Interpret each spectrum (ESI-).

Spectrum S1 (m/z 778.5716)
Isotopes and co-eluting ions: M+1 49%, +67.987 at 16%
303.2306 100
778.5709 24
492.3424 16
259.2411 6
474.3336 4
C45H81NO7P-; most likely C45H82NO7P as [M-H]-. No structure assigned. RT = 12.3 min Collision energy 25.
Peak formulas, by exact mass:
- 259.2411: C19H31-
- 303.2306: C20H31O2-
- 492.3424: C25H51NO6P-
- 778.5709: C45H81NO7P- precursor

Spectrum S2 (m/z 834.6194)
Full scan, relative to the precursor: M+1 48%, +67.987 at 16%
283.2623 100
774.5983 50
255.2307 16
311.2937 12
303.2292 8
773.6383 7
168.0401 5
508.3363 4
Lipid: PC 18:0_18:0 (C44H88NO8P, [M+HCOO]-). RT = 12.3 min Collision energy 25.
Peak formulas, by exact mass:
- 255.2307: C16H31O2-
- 283.2623: C18H35O2-
- 311.2937: C20H39O2-
- 508.3363: C25H51NO7P-
- 774.5983: C43H85NO8P- loss of C2H4O2

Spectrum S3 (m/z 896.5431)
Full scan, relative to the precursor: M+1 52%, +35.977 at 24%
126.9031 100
No confident match or formula. RT = 12.3 min Collision energy 25.

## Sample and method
MS platform: Thermo Q Exactive Plus Orbitrap
Preparation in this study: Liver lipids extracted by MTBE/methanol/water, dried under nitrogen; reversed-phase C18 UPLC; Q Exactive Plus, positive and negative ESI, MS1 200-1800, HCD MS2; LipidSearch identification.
Sample: method: negative mode, reversed phase C18; run type: pooled QC; material: Liver; chromatography: Reversed phase; ACQUITY UPLC CSH C18 (100 x 2.1mm,1.7um)
Title: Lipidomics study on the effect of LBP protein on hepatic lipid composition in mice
